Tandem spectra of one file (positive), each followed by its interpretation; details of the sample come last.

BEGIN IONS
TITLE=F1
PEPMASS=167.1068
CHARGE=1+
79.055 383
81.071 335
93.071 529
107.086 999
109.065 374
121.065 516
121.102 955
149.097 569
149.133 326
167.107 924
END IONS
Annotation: Composition C10H15O2+; not identified further. (p = 1.00). Eluted at 750 s.
Fragment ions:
79.055 = C6H7+ (C4H8O2 lost)
81.071 = C6H9+ (C4H6O2 lost)
93.071 = C7H9+ (C3H6O2 lost)
107.086 = C8H11+ (C2H4O2 lost)
109.065 = C7H9O+ (C3H6O lost)
121.065 = C8H9O+ (C2H6O lost)
121.102 = C9H13+ (CH2O2 lost)
149.097 = C10H13O+ (H2O lost)
167.107 = C10H15O2+ (precursor)

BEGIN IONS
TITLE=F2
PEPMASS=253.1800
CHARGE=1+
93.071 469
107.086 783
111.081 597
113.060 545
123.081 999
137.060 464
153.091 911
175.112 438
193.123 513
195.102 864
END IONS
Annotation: Likely formula C15H24O3 ([M+H]+, ion C15H25O3+). (p = 0.84). Eluted at 750 s.
Fragment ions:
93.071 = C7H9+ (C8H16O3 lost)
107.086 = C8H11+ (C7H14O3 lost)
111.081 = C7H11O+ (C8H14O2 lost)
113.060 = C6H9O2+ (C9H16O lost)
123.081 = C8H11O+ (C7H14O2 lost)
137.060 = C8H9O2+ (C7H16O lost)
153.091 = C9H13O2+ (C6H12O lost)
175.112 = C12H15O+ (C3H10O2 lost)
193.123 = C12H17O2+ (C3H8O lost)
195.102 = C11H15O3+ (C4H10 lost)

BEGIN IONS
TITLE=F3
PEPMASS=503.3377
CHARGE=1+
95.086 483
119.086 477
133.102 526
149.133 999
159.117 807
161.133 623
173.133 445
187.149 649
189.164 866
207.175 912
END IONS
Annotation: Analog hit: Bridgesigenin A | CC1(CO)CC2C3=CCC4C5(C)CCC(O)C(C)(C)C5CCC4(C)C3(C)C3CC2(CC1O)C(=O)O3 | [M+H]+ | delta +15.9949 | +O. That gives C30H46O6 ([M+H]+). The formula is firmer than the structure. Eluted at 751 s.
Fragment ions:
119.086 = C9H11+
133.102 = C10H13+
149.133 = C11H17+
159.117 = C12H15+
161.133 = C12H17+
173.133 = C13H17+
187.149 = C14H19+
189.164 = C14H21+
207.175 = C14H23O+

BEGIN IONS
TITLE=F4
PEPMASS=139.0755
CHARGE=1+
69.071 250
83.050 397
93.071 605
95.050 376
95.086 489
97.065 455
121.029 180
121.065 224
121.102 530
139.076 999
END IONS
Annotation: Likely formula C8H10O2 ([M+H]+, ion C8H11O2+). (p = 0.96). Eluted at 752 s.
Fragment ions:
69.071 = C5H9+ (C3H2O2 lost)
83.050 = C5H7O+ (C3H4O lost)
93.071 = C7H9+ (CH2O2 lost)
95.050 = C6H7O+ (C2H4O lost)
95.086 = C7H11+ (CO2 lost)
97.065 = C6H9O+ (C2H2O lost)
121.065 = C8H9O+ (H2O lost)
139.076 = C8H11O2+ (precursor)

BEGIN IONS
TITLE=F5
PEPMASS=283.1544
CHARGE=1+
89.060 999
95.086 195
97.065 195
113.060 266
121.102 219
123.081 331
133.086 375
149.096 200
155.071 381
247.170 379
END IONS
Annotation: Likely formula C15H22O5 ([M+H]+, ion C15H23O5+). (p = 0.96). Eluted at 752 s.
Chance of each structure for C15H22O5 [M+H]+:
artemisinin, CC1CCC2C(C)C(=O)OC3OC4(C)CCC1C32OO4, p=0.15
CC(C=CC1(O)C2(C)COC1(C)CC(O)C2)=CC(=O)O, p=0.09
CC1CCC2C(C)C(=O)OC23C2OOC(C)(CCC13)O2, p=0.03
not listed, p=0.73
Fragment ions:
89.060 = C4H9O2+ (C11H14O3 lost)
95.086 = C7H11+ (C8H12O5 lost)
97.065 = C6H9O+ (C9H14O4 lost)
113.060 = C6H9O2+ (C9H14O3 lost)
121.102 = C9H13+ (C6H10O5 lost)
123.081 = C8H11O+ (C7H12O4 lost)
133.086 = C6H13O3+ (C9H10O2 lost)
149.096 = C10H13O+ (C5H10O4 lost)
155.071 = C8H11O3+ (C7H12O2 lost)

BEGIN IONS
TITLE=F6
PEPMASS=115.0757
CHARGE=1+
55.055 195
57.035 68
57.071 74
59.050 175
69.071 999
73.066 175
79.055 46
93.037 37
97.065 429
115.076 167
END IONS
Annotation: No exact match. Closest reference: Mevalolactone, CC1(O)CCOC(=O)C1 ([M+H]+ 131.0703), shifted by -15.9949 (-O). Ion C6H11O2+, neutral C6H10O2. Most simply one oxygen fewer (a deoxy form), position undetermined. The scaffold is a hypothesis. Eluted at 752 s.
Fragment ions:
55.055 = C4H7+ (C2H4O2 lost)
57.071 = C4H9+ (C2H2O2 lost)
59.050 = C3H7O+ (C3H4O lost)
69.071 = C5H9+ (CH2O2 lost)
73.066 = C4H9O+ (C2H2O lost)
79.055 = C6H7+ (2 H2O lost)
97.065 = C6H9O+ (H2O lost)
115.076 = C6H11O2+ (precursor)

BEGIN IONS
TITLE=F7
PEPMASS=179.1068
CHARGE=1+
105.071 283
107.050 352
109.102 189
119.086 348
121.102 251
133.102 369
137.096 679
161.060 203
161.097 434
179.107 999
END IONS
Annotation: Composition C11H15O2+; not identified further. Likely class: Organooxygen compounds. (p = 1.00). Eluted at 753 s.
Fragment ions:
105.071 = C8H9+ (C3H6O2 lost)
107.050 = C7H7O+ (C4H8O lost)
109.102 = C8H13+ (C3H2O2 lost)
119.086 = C9H11+ (C2H4O2 lost)
121.102 = C9H13+ (C2H2O2 lost)
133.102 = C10H13+ (CH2O2 lost)
137.096 = C9H13O+ (C2H2O lost)
161.097 = C11H13O+ (H2O lost)
179.107 = C11H15O2+ (precursor)

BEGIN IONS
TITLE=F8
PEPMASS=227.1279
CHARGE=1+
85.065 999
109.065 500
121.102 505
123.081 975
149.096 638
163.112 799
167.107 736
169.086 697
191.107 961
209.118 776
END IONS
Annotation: Likely formula C12H18O4 ([M+H]+, ion C12H19O4+). (p = 0.81). Eluted at 755 s.
Fragment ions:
85.065 = C5H9O+ (C7H10O3 lost)
109.065 = C7H9O+ (C5H10O3 lost)
121.102 = C9H13+ (C3H6O4 lost)
123.081 = C8H11O+ (C4H8O3 lost)
149.096 = C10H13O+ (C2H6O3 lost)
163.112 = C11H15O+ (CH2O2 + H2O lost)
167.107 = C10H15O2+ (C2H4O2 lost)
169.086 = C9H13O3+ (C3H6O lost)
191.107 = C12H15O2+ (2 H2O lost)
209.118 = C12H17O3+ (H2O lost)

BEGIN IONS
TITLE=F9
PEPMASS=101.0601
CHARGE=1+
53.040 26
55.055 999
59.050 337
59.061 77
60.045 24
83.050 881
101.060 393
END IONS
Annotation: Composition C5H9O2+; not identified further. Likely class: Lactones. (p = 1.00). Eluted at 755 s.
Fragment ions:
55.055 = C4H7+ (CH2O2 lost)
59.050 = C3H7O+ (C2H2O lost)
83.050 = C5H7O+ (H2O lost)
101.060 = C5H9O2+ (precursor)

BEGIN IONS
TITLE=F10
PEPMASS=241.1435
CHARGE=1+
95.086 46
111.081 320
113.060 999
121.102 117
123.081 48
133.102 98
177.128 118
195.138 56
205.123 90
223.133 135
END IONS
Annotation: Likely formula C13H20O4 ([M+H]+, ion C13H21O4+). (p = 0.78). Eluted at 756 s.
Fragment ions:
95.086 = C7H11+ (C6H10O4 lost)
111.081 = C7H11O+ (C6H10O3 lost)
113.060 = C6H9O2+ (C7H12O2 lost)
121.102 = C9H13+ (C4H8O4 lost)
123.081 = C8H11O+ (C5H10O3 lost)
133.102 = C10H13+ (C3H8O4 lost)
177.128 = C12H17O+ (CH2O2 + H2O lost)
195.138 = C12H19O2+ (CH2O2 lost)
205.123 = C13H17O2+ (2 H2O lost)
223.133 = C13H19O3+ (H2O lost)

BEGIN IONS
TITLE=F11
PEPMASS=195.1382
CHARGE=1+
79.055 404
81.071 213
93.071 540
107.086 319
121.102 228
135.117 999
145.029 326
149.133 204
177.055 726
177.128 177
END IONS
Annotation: Composition C12H19O2+; not identified further. (p = 1.00). Eluted at 756 s.
Fragment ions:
79.055 = C6H7+ (C6H12O2 lost)
81.071 = C6H9+ (C6H10O2 lost)
93.071 = C7H9+ (C5H10O2 lost)
107.086 = C8H11+ (C4H8O2 lost)
121.102 = C9H13+ (C3H6O2 lost)
135.117 = C10H15+ (C2H4O2 lost)
149.133 = C11H17+ (CH2O2 lost)
177.128 = C12H17O+ (H2O lost)

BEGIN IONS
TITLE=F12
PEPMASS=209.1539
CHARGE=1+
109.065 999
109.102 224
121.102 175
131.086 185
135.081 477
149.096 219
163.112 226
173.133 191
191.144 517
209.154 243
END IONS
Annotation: Composition C13H21O2+; not identified further. (p = 1.00). Eluted at 756 s.
Fragment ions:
109.065 = C7H9O+ (C6H12O lost)
109.102 = C8H13+ (C5H8O2 lost)
121.102 = C9H13+ (C4H8O2 lost)
131.086 = C10H11+ (C3H10O2 lost)
135.081 = C9H11O+ (C4H10O lost)
149.096 = C10H13O+ (C3H8O lost)
163.112 = C11H15O+ (C2H6O lost)
173.133 = C13H17+ (2 H2O lost)
191.144 = C13H19O+ (H2O lost)
209.154 = C13H21O2+ (precursor)

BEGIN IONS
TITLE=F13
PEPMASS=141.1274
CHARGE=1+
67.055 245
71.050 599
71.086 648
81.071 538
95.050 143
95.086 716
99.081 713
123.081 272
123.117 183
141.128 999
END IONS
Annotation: Likely formula C9H16O ([M+H]+, ion C9H17O+). (p = 0.72). Eluted at 757 s.
Chance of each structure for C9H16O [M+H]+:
1-Nonen-4-one, C=CCC(=O)CCCCC, p=0.12
not listed, p=0.88
Fragment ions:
67.055 = C5H7+ (C4H10O lost)
71.050 = C4H7O+ (C5H10 lost)
71.086 = C5H11+ (C4H6O lost)
81.071 = C6H9+ (C3H8O lost)
95.086 = C7H11+ (C2H6O lost)
99.081 = C6H11O+ (C3H6 lost)
123.117 = C9H15+ (H2O lost)
141.128 = C9H17O+ (precursor)

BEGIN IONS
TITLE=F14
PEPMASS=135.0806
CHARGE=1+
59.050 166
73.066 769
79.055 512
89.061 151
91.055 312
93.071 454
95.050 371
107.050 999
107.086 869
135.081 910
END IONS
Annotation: Composition C9H11O+; not identified further. (p = 1.00). Eluted at 758 s.
Fragment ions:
59.050 = C3H7O+ (C6H4 lost)
79.055 = C6H7+ (C3H4O lost)
91.055 = C7H7+ (C2H4O lost)
93.071 = C7H9+ (C2H2O lost)
95.050 = C6H7O+ (C3H4 lost)
107.050 = C7H7O+ (C2H4 lost)
107.086 = C8H11+ (CO lost)
135.081 = C9H11O+ (precursor)

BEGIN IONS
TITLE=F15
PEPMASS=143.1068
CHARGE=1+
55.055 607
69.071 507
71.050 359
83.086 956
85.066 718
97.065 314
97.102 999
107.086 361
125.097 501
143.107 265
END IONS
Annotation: Likely formula C8H14O2 ([M+H]+, ion C8H15O2+). (p = 0.83). Eluted at 758 s.
Fragment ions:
55.055 = C4H7+ (C4H8O2 lost)
69.071 = C5H9+ (C3H6O2 lost)
71.050 = C4H7O+ (C4H8O lost)
83.086 = C6H11+ (C2H4O2 lost)
85.066 = C5H9O+ (C3H6O lost)
97.065 = C6H9O+ (C2H6O lost)
97.102 = C7H13+ (CH2O2 lost)
107.086 = C8H11+ (2 H2O lost)
125.097 = C8H13O+ (H2O lost)
143.107 = C8H15O2+ (precursor)

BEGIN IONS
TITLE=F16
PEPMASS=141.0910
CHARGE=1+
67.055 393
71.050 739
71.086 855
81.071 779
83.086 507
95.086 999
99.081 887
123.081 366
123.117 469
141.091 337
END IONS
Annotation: Composition C8H13O2+; not identified further. (p = 0.99). Eluted at 759 s.
Fragment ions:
67.055 = C5H7+ (C3H6O2 lost)
71.050 = C4H7O+ (C4H6O lost)
71.086 = C5H11+ (C3H2O2 lost)
81.071 = C6H9+ (C2H4O2 lost)
83.086 = C6H11+ (C2H2O2 lost)
95.086 = C7H11+ (CH2O2 lost)
99.081 = C6H11O+ (C2H2O lost)
123.081 = C8H11O+ (H2O lost)
141.091 = C8H13O2+ (precursor)

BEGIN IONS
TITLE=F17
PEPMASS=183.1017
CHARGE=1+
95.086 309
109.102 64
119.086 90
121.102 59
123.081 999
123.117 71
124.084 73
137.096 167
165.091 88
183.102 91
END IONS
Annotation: Composition C10H15O3+; not identified further. (p = 1.00). Eluted at 760 s.
Fragment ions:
95.086 = C7H11+ (C3H4O3 lost)
109.102 = C8H13+ (C2H2O3 lost)
119.086 = C9H11+ (CH2O2 + H2O lost)
121.102 = C9H13+ (CH2O3 lost)
123.081 = C8H11O+ (C2H4O2 lost)
137.096 = C9H13O+ (CH2O2 lost)
165.091 = C10H13O2+ (H2O lost)
183.102 = C10H15O3+ (precursor)

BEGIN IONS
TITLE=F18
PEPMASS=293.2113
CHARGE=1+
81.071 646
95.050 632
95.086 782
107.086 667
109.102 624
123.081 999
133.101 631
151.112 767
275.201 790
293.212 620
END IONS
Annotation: Composition C18H29O3+; not identified further. (p = 1.00). Eluted at 760 s.
Fragment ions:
81.071 = C6H9+
95.050 = C6H7O+ (C12H22O2 lost)
95.086 = C7H11+ (C11H18O3 lost)
107.086 = C8H11+ (C10H18O3 lost)
109.102 = C8H13+ (C10H16O3 lost)
123.081 = C8H11O+ (C10H18O2 lost)
133.101 = C10H13+ (C8H16O3 lost)
151.112 = C10H15O+ (C8H14O2 lost)
275.201 = C18H27O2+ (H2O lost)
293.212 = C18H29O3+ (precursor)

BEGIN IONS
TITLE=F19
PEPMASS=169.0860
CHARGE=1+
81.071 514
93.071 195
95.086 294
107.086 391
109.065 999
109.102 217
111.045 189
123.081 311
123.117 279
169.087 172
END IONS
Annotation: Composition C9H13O3+; not identified further. (p = 0.99). Eluted at 761 s.
Fragment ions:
81.071 = C6H9+ (C3H4O3 lost)
93.071 = C7H9+ (C2H4O3 lost)
95.086 = C7H11+ (C2H2O3 lost)
107.086 = C8H11+ (CH2O3 lost)
109.065 = C7H9O+ (C2H4O2 lost)
111.045 = C6H7O2+ (C3H6O lost)
123.081 = C8H11O+ (CH2O2 lost)
169.087 = C9H13O3+ (precursor)

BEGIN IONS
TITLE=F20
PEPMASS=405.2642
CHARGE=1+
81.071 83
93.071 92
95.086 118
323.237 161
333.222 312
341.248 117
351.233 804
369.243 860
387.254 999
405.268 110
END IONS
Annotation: Likely formula C24H36O5 ([M+H]+, ion C24H37O5+). Likely class: Steroids and steroid derivatives. (p = 0.83). Eluted at 762 s.
Chance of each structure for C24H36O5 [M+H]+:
12alpha-hydroxy-3,7-diketocholanic acid, CC(CCC(=O)O)C1CCC2C3C(=O)CC4CC(=O)CCC4(C)C3CC(O)C12C, p=0.15
3alpha,12alpha-Dihydroxy-6-oxo-5beta-chol-7-en-24-oic Acid, CC(CCC(=O)O)C1CCC2C3=CC(=O)C4CC(O)CCC4(C)C3CC(O)C21C, p=0.09
6,7-diketolithocholic acid, CC(CCC(=O)O)C1CCC2C3C(=O)C(=O)C4CC(O)CCC4(C)C3CCC12C, p=0.04
3alpha-Hydroxy-1,7-dioxo-5beta-cholan-24-oic Acid, CC(CCC(=O)O)C1CCC2C3C(=O)CC4CC(O)CC(=O)C4(C)C3CCC12C, p=0.04
2beta,3beta-Dihydroxy-6-oxo-5alpha-chol-7-en-24-oic acid, CC(CCC(=O)O)C1CCC2C3=CC(=O)C4CC(O)C(O)CC4(C)C3CCC21C, p=0.03
not listed, p=0.65
Fragment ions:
81.071 = C6H9+
93.071 = C7H9+
95.086 = C7H11+
323.237 = C23H31O+ (CH6O4 lost)
333.222 = C24H29O+ (H8O4 lost)
341.248 = C23H33O2+ (CH2O2 + H2O lost)
351.233 = C24H31O2+ (3 H2O lost)
369.243 = C24H33O3+ (2 H2O lost)
387.254 = C24H35O4+ (H2O lost)
405.268 = C24H37O5+ (precursor)

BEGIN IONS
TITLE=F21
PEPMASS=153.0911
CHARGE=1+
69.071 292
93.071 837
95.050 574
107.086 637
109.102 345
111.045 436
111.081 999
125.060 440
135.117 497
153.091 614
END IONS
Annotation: Composition C9H13O2+; not identified further. (p = 1.00). Eluted at 762 s.
Fragment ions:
69.071 = C5H9+ (C4H4O2 lost)
93.071 = C7H9+ (C2H4O2 lost)
95.050 = C6H7O+ (C3H6O lost)
107.086 = C8H11+ (CH2O2 lost)
109.102 = C8H13+ (CO2 lost)
111.045 = C6H7O2+ (C3H6 lost)
111.081 = C7H11O+ (C2H2O lost)
125.060 = C7H9O2+ (C2H4 lost)
153.091 = C9H13O2+ (precursor)

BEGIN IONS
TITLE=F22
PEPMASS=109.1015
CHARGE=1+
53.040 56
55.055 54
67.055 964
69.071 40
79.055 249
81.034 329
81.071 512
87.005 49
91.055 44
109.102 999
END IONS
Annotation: Composition C8H13+; not identified further. (p = 1.00) Co-elutes with F18, which gives this ion as a fragment: possibly formed in the source. Eluted at 762 s.
Fragment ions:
53.040 = C4H5+ (C4H8 lost)
55.055 = C4H7+ (C4H6 lost)
67.055 = C5H7+ (C3H6 lost)
69.071 = C5H9+ (C3H4 lost)
79.055 = C6H7+ (C2H6 lost)
81.071 = C6H9+ (C2H4 lost)
109.102 = C8H13+ (precursor)

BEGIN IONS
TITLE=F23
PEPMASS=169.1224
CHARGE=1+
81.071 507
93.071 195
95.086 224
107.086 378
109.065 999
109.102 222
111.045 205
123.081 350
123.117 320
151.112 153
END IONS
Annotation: Composition C10H17O2+; not identified further. (p = 1.00). Eluted at 763 s.
Fragment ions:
81.071 = C6H9+ (C4H8O2 lost)
93.071 = C7H9+ (C3H8O2 lost)
95.086 = C7H11+ (C3H6O2 lost)
107.086 = C8H11+ (C2H6O2 lost)
109.065 = C7H9O+ (C3H8O lost)
109.102 = C8H13+ (C2H4O2 lost)
111.045 = C6H7O2+ (C4H10 lost)
123.081 = C8H11O+ (C2H6O lost)
123.117 = C9H15+ (CH2O2 lost)
151.112 = C10H15O+ (H2O lost)

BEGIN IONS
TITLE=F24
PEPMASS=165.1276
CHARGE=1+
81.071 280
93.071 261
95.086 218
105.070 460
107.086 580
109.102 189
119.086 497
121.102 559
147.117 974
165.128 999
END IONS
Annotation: The ion is best explained as C11H17O+. Eluted at 763 s.
Fragment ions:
81.071 = C6H9+ (C5H8O lost)
93.071 = C7H9+ (C4H8O lost)
95.086 = C7H11+ (C4H6O lost)
105.070 = C8H9+ (C3H8O lost)
107.086 = C8H11+ (C3H6O lost)
109.102 = C8H13+ (C3H4O lost)
119.086 = C9H11+ (C2H6O lost)
121.102 = C9H13+ (C2H4O lost)
147.117 = C11H15+ (H2O lost)
165.128 = C11H17O+ (precursor)

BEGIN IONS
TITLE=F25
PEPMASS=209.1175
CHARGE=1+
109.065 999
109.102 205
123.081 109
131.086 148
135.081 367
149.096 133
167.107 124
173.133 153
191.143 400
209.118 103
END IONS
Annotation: Composition C12H17O3+; not identified further. (p = 0.99). Eluted at 764 s.
Fragment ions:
109.065 = C7H9O+ (C5H8O2 lost)
109.102 = C8H13+ (C4H4O3 lost)
123.081 = C8H11O+ (C4H6O2 lost)
131.086 = C10H11+ (C2H6O3 lost)
135.081 = C9H11O+ (C3H6O2 lost)
149.096 = C10H13O+ (C2H4O2 lost)
167.107 = C10H15O2+ (C2H2O lost)
209.118 = C12H17O3+ (precursor)

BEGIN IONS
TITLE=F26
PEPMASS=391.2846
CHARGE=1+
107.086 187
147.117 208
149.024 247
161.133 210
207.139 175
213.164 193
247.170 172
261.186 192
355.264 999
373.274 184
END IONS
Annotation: [M+H-H2O]+ of cholic acid (C24H40O5); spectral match. CC(CCC(=O)O)C1CCC2C3C(O)CC4CC(O)CCC4(C)C3CC(O)C12C. Compound class: Lipids and lipid-like molecules / Steroids and steroid derivatives. Eluted at 764 s.
Fragment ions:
107.086 = C8H11+
147.117 = C11H15+
161.133 = C12H17+
207.139 = C13H19O2+ (C11H20O2 lost)
213.164 = C16H21+ (C8H18O4 lost)
247.170 = C16H23O2+ (C8H16O2 lost)
261.186 = C17H25O2+ (C7H14O2 lost)
355.264 = C24H35O2+ (2 H2O lost)
373.274 = C24H37O3+ (H2O lost)

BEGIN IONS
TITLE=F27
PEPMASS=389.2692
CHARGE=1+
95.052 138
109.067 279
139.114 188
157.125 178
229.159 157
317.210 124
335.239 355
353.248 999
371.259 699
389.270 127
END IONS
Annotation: Composition C24H37O4+; not identified further. Likely class: Steroids and steroid derivatives. (p = 1.00). Eluted at 765 s.
Fragment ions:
229.159 = C16H21O+ (C8H16O3 lost)
335.239 = C24H31O+ (3 H2O lost)
353.248 = C24H33O2+ (2 H2O lost)
371.259 = C24H35O3+ (H2O lost)
389.270 = C24H37O4+ (precursor)

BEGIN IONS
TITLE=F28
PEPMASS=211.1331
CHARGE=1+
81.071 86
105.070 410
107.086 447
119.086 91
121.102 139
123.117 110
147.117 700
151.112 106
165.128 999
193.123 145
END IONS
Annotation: Likely formula C12H18O3 ([M+H]+, ion C12H19O3+). (p = 0.76). Eluted at 765 s.
Fragment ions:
81.071 = C6H9+ (C6H10O3 lost)
105.070 = C8H9+ (C4H10O3 lost)
107.086 = C8H11+ (C4H8O3 lost)
119.086 = C9H11+ (C3H8O3 lost)
121.102 = C9H13+ (C3H6O3 lost)
123.117 = C9H15+ (C3H4O3 lost)
147.117 = C11H15+ (CH2O2 + H2O lost)
151.112 = C10H15O+ (C2H4O2 lost)
165.128 = C11H17O+ (CH2O2 lost)
193.123 = C12H17O2+ (H2O lost)

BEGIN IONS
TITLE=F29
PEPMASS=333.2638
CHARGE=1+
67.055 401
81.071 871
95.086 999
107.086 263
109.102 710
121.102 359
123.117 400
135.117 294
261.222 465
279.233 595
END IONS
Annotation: Likely formula C18H36O5 ([M+H]+, ion C18H37O5+). Likely class: Fatty Acyls. (p = 0.96). Eluted at 766 s.
Chance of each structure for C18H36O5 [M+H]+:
CCCCCC(O)C(O)CC(O)CCCCCCCCC(=O)O (in silico), p=0.05
9,10,13-trihydroxystearic acid, CCCCCC(O)CCC(O)C(O)CCCCCCCC(=O)O, p=0.04
9,12,13-trihydroxyoctadecanoic acid, CCCCCC(O)C(O)CCC(O)CCCCCCCC(=O)O (in silico), p=0.03
not listed, p=0.88
Fragment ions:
67.055 = C5H7+
81.071 = C6H9+
95.086 = C7H11+
107.086 = C8H11+
109.102 = C8H13+
121.102 = C9H13+
123.117 = C9H15+
135.117 = C10H15+ (C8H22O5 lost)
261.222 = C18H29O+ (H8O4 lost)
279.233 = C18H31O2+ (3 H2O lost)

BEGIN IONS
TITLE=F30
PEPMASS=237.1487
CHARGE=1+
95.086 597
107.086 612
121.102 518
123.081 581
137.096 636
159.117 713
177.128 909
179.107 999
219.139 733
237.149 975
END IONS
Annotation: Composition C14H21O3+; not identified further. (p = 1.00). Eluted at 766 s.
Fragment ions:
95.086 = C7H11+ (C7H10O3 lost)
107.086 = C8H11+ (C6H10O3 lost)
121.102 = C9H13+ (C5H8O3 lost)
123.081 = C8H11O+ (C6H10O2 lost)
137.096 = C9H13O+ (C5H8O2 lost)
159.117 = C12H15+ (C2H6O3 lost)
177.128 = C12H17O+ (C2H4O2 lost)
179.107 = C11H15O2+ (C3H6O lost)
219.139 = C14H19O2+ (H2O lost)
237.149 = C14H21O3+ (precursor)

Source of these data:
Species: Mus musculus
Instrument: Q-Exactive
Study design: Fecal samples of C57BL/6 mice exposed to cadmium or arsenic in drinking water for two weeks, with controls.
Run details: material: feces; method: nanoLC Q-Exactive positive DDA; medium: drinking water; strain: C57BL/6; time: 2 weeks exposure
Data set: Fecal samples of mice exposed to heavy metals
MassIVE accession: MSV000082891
